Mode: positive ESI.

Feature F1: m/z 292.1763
292.176  175 = C13H26NO6+ (precursor); 274.165  999 = C13H24NO5+ (H2O lost); 256.155  467 = C13H22NO4+ (2 H2O lost); 214.144  64 = C11H20NO3+ (C2H6O3 lost); 196.133  468 = C11H18NO2+ (C2H8O4 lost); 178.123  61 = C11H16NO+ (C2H10O5 lost); 140.071  82 = C7H10NO2+ (C6H16O4 lost); 126.055  99 = C6H8NO2+ (C7H18O4 lost); 100.113  52 = C6H14N+ (C7H12O6 lost); 98.097  55 = C6H12N+ (C7H14O6 lost)
Interpretation: Ion C13H26NO6+, likely [M+H]+ of C13H25NO6; structure open. Confidence 0.84. Elutes at 2.5 min.

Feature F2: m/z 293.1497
293.150  135 = C15H21N2O4+ (precursor); 275.169  52; 275.139  175 = C15H19N2O3+ (H2O lost); 258.113  133 = C15H16NO3+ (H2O + NH3 lost); 257.158  25; 257.129  27; 246.113  105 = C14H16NO3+ (CH5NO lost); 185.108  354 = C12H13N2+ (C3H8O4 lost); 156.081  67 = C11H10N+ (C4H11NO4 lost); 144.081  999 = C10H10N+ (C5H11NO4 lost)
Interpretation: Ion formula probably C15H21N2O4+. Confidence 0.81. Elutes at 2.8 min.

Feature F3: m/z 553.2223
307.165  529 = C16H23N2O4+; 224.092  299 = C11H14NO4+; 204.087  486 = C8H14NO5+; 186.076  265 = C8H12NO4+; 168.066  631 = C8H10NO3+; 150.055  260 = C8H8NO2+; 144.066  175 = C6H10NO3+; 138.055  999 = C7H8NO2+; 126.055  909 = C6H8NO2+; 109.029  186 = C6H5O2+
Interpretation: Ion C22H37N2O14+, likely [M+H]+ of C22H36N2O14; structure open. Likely class: Organooxygen compounds. Confidence 0.76. Elutes at 2.2 min.
Possible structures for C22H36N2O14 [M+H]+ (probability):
  COC(=O)C(C)OC1C(NC(C)=O)C(O)OC(COC(C)=O)C1OC1OC(CO)C(O)C(O)C1NC(C)=O (in silico) (15%)
  something else (85%)

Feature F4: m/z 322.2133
322.213  999 = C17H28N3O3+ (precursor); 304.175  32; 286.165  30; 280.202  86 = C15H26N3O2+ (C2H2O lost); 278.223  140 = C16H28N3O+ (CO2 lost); 276.207  31 = C16H26N3O+ (CH2O2 lost); 235.181  52 = C14H23N2O+ (C3H5NO2 lost); 225.121  32; 151.123  106 = C9H15N2+ (C8H13NO3 lost); 86.097  35 = C5H12N+
Interpretation: Ion formula probably C17H28N3O3+. Confidence 0.77. Elutes at 2.7 min.
Possible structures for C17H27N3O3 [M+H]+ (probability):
  CC(=O)NC(CCCCNCCCCc1cccnc1)C(=O)O (in silico) (16%)
  something else (84%)

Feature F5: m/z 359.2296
341.218  516 = C16H29N4O4+ (H2O lost); 210.124  385 = C10H16N3O2+ (C6H15NO3 lost); 200.140  395 = C9H18N3O2+ (C7H13NO3 lost); 183.113  903 = C9H15N2O2+ (C7H16N2O3 lost); 182.129  999 = C9H16N3O+ (C7H15NO4 lost); 182.082  215 = C9H12NO3+ (C7H19N3O2 lost); 137.060  200 = C8H9O2+; 132.102  890 = C6H14NO2+; 86.097  778 = C5H12N+; 83.061  201 = C4H7N2+
Interpretation: Ion C16H31N4O5+, likely [M+H]+ of C16H30N4O5; structure open. Confidence 0.99. Elutes at 2.9 min.

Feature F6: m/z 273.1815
273.181  838 = C13H25N2O4+ (precursor); 255.170  416 = C13H23N2O3+ (H2O lost); 237.160  114 = C13H21N2O2+ (2 H2O lost); 225.160  238 = C12H21N2O2+ (CH4O2 lost); 209.165  35; 195.149  999 = C11H19N2O+ (C2H6O3 lost); 125.071  125 = C6H9N2O+ (C7H16O3 lost); 105.070  50 = C8H9+ (C5H16N2O4 lost); 86.097  50 = C5H12N+ (C8H13NO4 lost); 84.081  76 = C5H10N+ (C8H15NO4 lost)
Interpretation: Ion C13H25N2O4+, likely [M+H]+ of C13H24N2O4; structure open. Confidence 0.72. Elutes at 2.4 min.

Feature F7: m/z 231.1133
231.113  999 = C13H15N2O2+ (precursor); 214.087  56 = C13H12NO2+ (NH3 lost); 213.103  121 = C13H13N2O+ (H2O lost); 170.097  39 = C12H12N+ (CH3NO2 lost); 158.097  18 = C11H12N+ (C2H3NO2 lost); 145.076  128 = C9H9N2+ (C4H6O2 lost); 144.045  180 = C9H6NO+ (C4H9NO lost); 118.066  45 = C8H8N+ (C5H7NO2 lost); 87.045  66 = C4H7O2+ (C9H8N2 lost); 86.097  45
Interpretation: Composition C13H15N2O2+; not identified further. Likely class: Indoles and derivatives. Confidence 0.99. Elutes at 3.1 min.

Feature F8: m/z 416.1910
398.182  497 = C19H28NO8+ (H2O lost); 266.139  67 = C14H20NO4+ (C5H10O5 lost); 254.138  72; 236.128  999 = C13H18NO3+ (C6H12O6 lost); 218.118  61 = C13H16NO2+ (C6H14O7 lost); 134.097  65 = C9H12N+; 105.070  208 = C8H9+; 86.097  110 = C5H12N+; 85.029  85 = C4H5O2+; 84.081  73 = C5H10N+
Interpretation: Ion C19H30NO9+, likely [M+H]+ of C19H29NO9; structure open. Confidence 0.70. Elutes at 2.4 min.

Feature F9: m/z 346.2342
328.224  38; 233.150  56 = C10H21N2O4+ (C6H11NO lost); 227.176  167 = C12H23N2O2+ (C4H9NO3 lost); 215.139  82 = C10H19N2O3+ (C6H13NO2 lost); 203.121  56; 199.181  465 = C11H23N2O+ (C5H9NO4 lost); 129.103  27; 116.071  123 = C5H10NO2+; 86.097  999 = C5H12N+; 84.082  55 = C5H10N+
Interpretation: Ion C16H32N3O5+, likely [M+H]+ of C16H31N3O5; structure open. Confidence 0.98. Elutes at 2.7 min.

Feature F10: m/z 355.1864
355.186  999 = C17H27N2O6+ (precursor); 337.104  75; 309.181  401 = C16H25N2O4+ (CH2O2 lost); 307.165  75 = C16H23N2O4+ (CH4O2 lost); 263.176  70 = C15H23N2O2+ (C2H4O4 lost); 221.056  174; 179.118  51 = C10H15N2O+ (C7H12O5 lost); 164.107  48 = C10H14NO+ (C7H13NO5 lost); 84.081  39 = C5H10N+; 81.034  47 = C5H5O+
Interpretation: Ion formula probably C17H27N2O6+. Likely class: Carboxylic acids and derivatives. Confidence 0.90. Elutes at 2.6 min.

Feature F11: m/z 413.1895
413.190  999 = C17H30N2NaO8+ (precursor); 377.169  196; 316.137  99 = C12H23NNaO7+ (C5H7NO lost); 293.147  185 = C13H22N2NaO4+ (C4H8O4 lost); 270.131  138 = C11H21NNaO5+ (C6H9NO3 lost); 251.137  266 = C11H20N2NaO3+ (C6H10O5 lost); 196.095  119 = C8H15NNaO3+; 154.084  36 = C6H13NNaO2+; 143.032  43 = C4H8NaO4+; 138.053  135 = C5H9NNaO2+
Interpretation: Ion C17H30N2NaO8+, likely [M+Na]+ of C17H30N2O8; structure open. Confidence 0.98. Elutes at 2.4 min.

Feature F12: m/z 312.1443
312.145  310 = C15H22NO6+ (precursor); 294.134  999 = C15H20NO5+ (H2O lost); 276.123  624 = C15H18NO4+ (2 H2O lost); 215.139  56; 200.107  66 = C13H14NO+ (C2H8O5 lost); 134.097  169 = C9H12N+ (C6H10O6 lost); 133.050  188 = C5H9O4+ (C10H13NO2 lost); 120.081  33; 111.045  49 = C6H7O2+; 105.070  640 = C8H9+
Interpretation: Ion C15H22NO6+, likely [M+H]+ of C15H21NO6; structure open. Confidence 0.86. Elutes at 2.8 min.

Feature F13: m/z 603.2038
603.200  999 = C23H36N2NaO15+ (precursor); 531.181  234 = C20H32N2NaO13+ (C3H4O2 lost); 513.170  143; 358.111  165 = C13H21NNaO9+; 286.090  197 = C10H17NNaO7+; 268.079  477 = C10H15NNaO6+; 126.055  43 = C6H8NO2+; 116.071  50 = C5H10NO2+; 86.097  91 = C5H12N+; 84.081  48 = C5H10N+
Interpretation: Ion C23H36N2NaO15+, likely [M+Na]+ of C23H36N2O15; structure open. Likely class: Organooxygen compounds. Confidence 0.98. Elutes at 2.9 min.
Possible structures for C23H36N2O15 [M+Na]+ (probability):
  CC(=O)NC1C(OC2C(COC(C)=O)OC(O)C(NC(C)=O)C2OC(C)C(=O)O)OC(COC(C)=O)C(O)C1O (in silico) (9%)
  CC(=O)NC1C(OC2C(COC(C)=O)OC(O)C(NC(C)=O)C2OC(C)C(=O)O)OC(CO)C(O)C1OC(C)=O (in silico) (5%)
  something else (86%)

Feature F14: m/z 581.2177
246.098  358 = C10H16NO6+; 228.087  187 = C10H14NO5+; 210.076  524 = C10H12NO4+; 168.066  881 = C8H10NO3+; 150.055  459 = C8H8NO2+; 138.055  159 = C7H8NO2+; 126.055  999 = C6H8NO2+; 109.029  263; 108.045  217; 84.045  141
Interpretation: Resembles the [M+H]+ spectrum of (NAG)(DAM)-None (CC(=O)NC1C(OC2C(COC(C)=O)OC(O)C(NC(C)=O)C2OC(C)C(=O)O)OC(CO)C(O)C1O, m/z 539.2083); the precursor differs by +C2H2O. Likely C23H36N2O15, observed as [M+H]+. Treat the relationship as a lead only. Elutes at 2.9 min.

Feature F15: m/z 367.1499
349.140  503; 332.113  446 = C17H18NO6+ (H2O + NH3 lost); 331.129  213; 276.123  216 = C15H18NO4+ (C2H5NO3 lost); 258.113  241 = C15H16NO3+ (C2H7NO4 lost); 229.097  999 = C13H13N2O2+ (C4H10O5 lost); 188.071  694 = C11H10NO2+ (C6H13NO5 lost); 156.081  278 = C11H10N+; 146.060  305 = C9H8NO+; 144.081  239 = C10H10N+
Interpretation: [M+H]+ of C17H22N2O7. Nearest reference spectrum 1-beta-D-Glucopyranosyl-L-tryptophan, NC(Cc1cn(C2OC(CO)C(O)C(O)C2O)c2ccccc12)C(=O)O; the fit is partial, so an isomer is as likely. Class: Nucleoside and nucleotide analogues. Elutes at 2.1 min.

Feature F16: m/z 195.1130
195.113  54 = C10H15N2O2+ (precursor); 178.086  946 = C10H12NO2+ (NH3 lost); 177.055  63; 160.076  97 = C10H10NO+ (H2O + NH3 lost); 151.123  510 = C9H15N2+ (CO2 lost); 149.108  221 = C9H13N2+ (CH2O2 lost); 134.097  999 = C9H12N+ (CH3NO2 lost); 132.081  236 = C9H10N+ (CH5NO2 lost); 116.071  176 = C5H10NO2+ (C5H5N lost); 106.074  73
Interpretation: Composition C10H15N2O2+; not identified further. Confidence 1.00. Elutes at 2.4 min.

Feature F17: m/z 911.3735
463.204  781; 320.145  524; 257.114  172; 246.097  228 = C10H16NO6+; 191.103  999 = C7H15N2O4+; 173.093  403 = C7H13N2O3+; 168.066  346 = C8H10NO3+; 138.055  338 = C7H8NO2+; 128.071  729 = C6H10NO2+; 126.055  520 = C6H8NO2+
Interpretation: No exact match. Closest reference: (NAG)(NAM)-Aem, CC(=O)NC1C(OC2C(CO)OC(O)C(NC(C)=O)C2OC(C)C(=O)NC(C)C(=O)NC(CCC(=O)NC(CCCC(N)C(=O)O)C(=O)O)C(=O)O)OC(CO)C(O)C1O ([M+H]+ 869.3622), shifted by +42.0106 (+C2H2O). Ion C36H59N6O21+, neutral C36H58N6O21. The formula is firmer than the structure. Elutes at 2.5 min.

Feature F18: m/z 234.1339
234.133  465 = C10H20NO5+ (precursor); 216.159  388; 216.124  342 = C10H18NO4+ (H2O lost); 198.113  433 = C10H16NO3+ (2 H2O lost); 138.091  201 = C8H12NO+ (C2H8O4 lost); 116.035  134 = C4H6NO3+ (C6H14O2 lost); 109.065  192 = C7H9O+ (C3H11NO4 lost); 99.081  101 = C6H11O+ (C4H9NO4 lost); 98.024  88 = C4H4NO2+ (C6H16O3 lost); 90.056  999 = C3H8NO2+ (C7H12O3 lost)
Interpretation: Ion C10H20NO5+, likely [M+H]+ of C10H19NO5; structure open. Confidence 0.99. Elutes at 2.5 min.
Possible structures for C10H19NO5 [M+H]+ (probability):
  CC(O)C(C)(C)C(O)C(=O)NCCC(=O)O (35%)
  something else (65%)

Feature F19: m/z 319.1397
319.137  427; 302.114  334 = C15H16N3O4+ (NH3 lost); 285.087  375; 243.077  250 = C13H11N2O3+ (C2H8N2O lost); 211.087  144 = C13H11N2O+ (C2H8N2O3 lost); 205.097  156 = C11H13N2O2+ (C4H6N2O2 lost); 188.071  999 = C11H10NO2+ (C4H9N3O2 lost); 159.092  142 = C10H11N2+ (C5H8N2O4 lost); 146.060  178 = C9H8NO+ (C6H11N3O3 lost); 130.065  423 = C9H8N+ (C6H11N3O4 lost)
Interpretation: Ion C15H19N4O4+, likely [M+H]+ of C15H18N4O4; structure open. Confidence 0.90. Elutes at 2.7 min.
Possible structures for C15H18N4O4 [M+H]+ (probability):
  Asn-Trp, NC(=O)CC(N)C(=O)NC(Cc1c[nH]c2ccccc12)C(=O)O (49%)
  something else (51%)

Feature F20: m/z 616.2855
616.281  154 = C32H40F2N3O7+ (precursor); 598.272  365 = C32H38F2N3O6+ (H2O lost); 334.187  135 = C15H28NO7+; 232.155  263 = C11H22NO4+; 220.155  256 = C10H22NO4+; 202.144  999 = C10H20NO3+; 146.081  94 = C6H12NO3+; 115.039  148 = C5H7O3+; 97.029  223; 85.029  82 = C4H5O2+
Interpretation: Formula C32H39F2N3O7 ([M+H]+), rings plus double bonds: 14. No structure assigned. Elutes at 2.3 min.

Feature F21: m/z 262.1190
262.119  138 = C13H16N3O3+ (precursor); 244.155  131; 216.114  239 = C12H14N3O+ (CH2O2 lost); 205.097  290 = C11H13N2O2+ (C2H3NO lost); 188.071  999 = C11H10NO2+ (C2H6N2O lost); 146.060  179 = C9H8NO+ (C4H8N2O2 lost); 132.081  300 = C9H10N+ (C4H6N2O3 lost); 130.065  162 = C9H8N+ (C4H8N2O3 lost); 117.055  247 = C5H9O3+ (C8H7N3 lost); 85.040  113 = C3H5N2O+ (C10H11NO2 lost)
Interpretation: Composition C13H16N3O3+; not identified further. Likely class: Carboxylic acids and derivatives. Confidence 1.00. Elutes at 2.8 min.

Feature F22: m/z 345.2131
214.119  256 = C9H16N3O3+ (C6H13NO2 lost); 200.140  89 = C9H18N3O2+ (C6H11NO3 lost); 186.124  999 = C8H16N3O2+ (C7H13NO3 lost); 169.097  219 = C8H13N2O2+ (C7H16N2O3 lost); 141.102  218 = C7H13N2O+; 132.102  73 = C6H14NO2+; 130.087  82 = C6H12NO2+; 127.087  140 = C6H11N2O+; 86.097  161 = C5H12N+; 84.081  81 = C5H10N+
Interpretation: Ion C15H29N4O5+, likely [M+H]+ of C15H28N4O5; structure open. Confidence 0.99. Elutes at 3.0 min.

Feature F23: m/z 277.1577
277.156  467 = C12H25N2O3S+ (precursor); 260.128  74; 259.144  87; 259.108  290; 231.113  505; 186.092  138; 144.081  113 = C10H10N+ (C2H15NO3S lost); 120.081  999 = C8H10N+ (C4H15NO3S lost); 118.069  843 = C5H12NS+ (C7H13NO3 lost); 84.045  184 = C4H6NO+ (C8H19NO2S lost)
Interpretation: Ion C12H25N2O3S+, likely [M+H]+ of C12H24N2O3S; structure open. Likely class: Carboxylic acids and derivatives. Confidence 0.91. Elutes at 3.1 min.
Possible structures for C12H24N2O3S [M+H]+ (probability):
  CCC(C)C(NC(=O)C(CCSC)NC)C(=O)O (in silico) (15%)
  CNC(CCSC)C(=O)NC(CC(C)C)C(=O)O (in silico) (4%)
  something else (81%)

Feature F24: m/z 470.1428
470.143  24 = C20H20N7O7+ (precursor); 341.100  240 = C15H13N6O4+ (C5H7NO3 lost); 313.104  198; 295.094  999; 239.151  41; 176.057  185 = C7H6N5O+; 129.103  35; 120.081  24; 120.045  134 = C7H6NO+; 116.071  47 = C5H10NO2+
Interpretation: Ion C20H20N7O7+, likely [M+H]+ of C20H19N7O7; structure open. Likely class: Carboxylic acids and derivatives. Confidence 0.96. Elutes at 2.9 min.
Possible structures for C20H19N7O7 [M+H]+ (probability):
  N=c1nc(O)c2nc(CN(C=O)c3ccc(C(=O)NC(CCC(=O)O)C(=O)O)cc3)cnc2[nH]1 (45%)
  something else (55%)

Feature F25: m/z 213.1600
213.160  999 = C11H21N2O2+ (precursor); 195.149  963 = C11H19N2O+ (H2O lost); 177.139  118 = C11H17N2+ (2 H2O lost); 165.139  78 = C10H17N2+ (CH4O2 lost); 151.123  58 = C9H15N2+ (C2H6O2 lost); 139.087  555 = C7H11N2O+ (C4H10O lost); 125.071  73 = C6H9N2O+ (C5H12O lost); 109.077  44 = C6H9N2+ (C5H12O2 lost); 95.061  235 = C5H7N2+ (C6H14O2 lost); 86.097  165 = C5H12N+ (C6H9NO2 lost)
Interpretation: Composition C11H21N2O2+; not identified further. Confidence 0.91. Elutes at 2.8 min.

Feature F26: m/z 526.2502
526.250  144 = C22H40NO13+ (precursor); 508.240  375 = C22H38NO12+ (H2O lost); 220.155  212 = C10H22NO4+; 202.144  999 = C10H20NO3+; 175.060  134 = C7H11O5+; 146.081  86 = C6H12NO3+; 127.039  96 = C6H7O3+; 115.039  159 = C5H7O3+; 97.029  247 = C5H5O2+; 85.029  261 = C4H5O2+
Interpretation: C22H40NO13+ fits the precursor and fragments; [M+H]+ of C22H39NO13. Structure not assigned. Elutes at 2.8 min.

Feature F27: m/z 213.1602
213.160  999 = C11H21N2O2+ (precursor); 195.150  10 = C11H19N2O+ (H2O lost); 195.113  12; 167.090  15; 143.082  114 = C6H11N2O2+ (C5H10 lost); 125.071  103 = C6H9N2O+ (C5H12O lost); 95.061  48 = C5H7N2+ (C6H14O2 lost); 89.043  16; 86.097  37 = C5H12N+ (C6H9NO2 lost); 81.045  49 = C4H5N2+ (C7H16O2 lost)
Interpretation: Composition C11H21N2O2+; not identified further. Confidence 0.95. Elutes at 2.2 min.

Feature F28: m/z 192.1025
192.102  999 = C11H14NO2+ (precursor); 150.059  39; 146.097  407 = C10H12N+ (CH2O2 lost); 146.060  316 = C9H8NO+ (C2H6O lost); 144.066  57; 136.062  215; 131.073  34; 105.070  59 = C8H9+ (C3H5NO2 lost); 104.053  55; 98.061  40 = C5H8NO+ (C6H6O lost)
Interpretation: Composition C11H14NO2+; not identified further. Confidence 0.99. Elutes at 2.2 min.

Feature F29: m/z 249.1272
249.126  217 = C10H21N2O3S+ (precursor); 208.061  71; 203.122  58 = C9H19N2OS+ (CH2O2 lost); 201.124  37 = C9H17N2O3+ (CH4S lost); 162.055  101; 155.118  88 = C8H15N2O+ (C2H6O2S lost); 150.059  999 = C5H12NO2S+ (C5H9NO lost); 133.032  191 = C5H9O2S+ (C5H12N2O lost); 130.050  29; 104.053  182 = C4H10NS+ (C6H11NO3 lost)
Interpretation: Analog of Met-C4:0 (CCCC(=O)NC(CCSC)C(=O)O); mass difference +29.0265, +CH3N. So [M+H]+ of C10H20N2O3S. The link is tentative. Elutes at 2.8 min.

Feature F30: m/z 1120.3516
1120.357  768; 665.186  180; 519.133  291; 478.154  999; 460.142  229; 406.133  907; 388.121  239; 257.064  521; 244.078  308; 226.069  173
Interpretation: Not annotated. Elutes at 2.4 min.

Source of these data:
Source: Mus musculus
MS platform: Q Exactive
Study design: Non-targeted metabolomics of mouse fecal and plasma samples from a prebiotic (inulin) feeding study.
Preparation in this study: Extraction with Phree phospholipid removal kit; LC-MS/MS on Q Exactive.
Treatment: inulin prebiotic
Extract: Phree phospholipid removal kit
Material: feces
Dataset: Plasma and Fecal Samples
Accession: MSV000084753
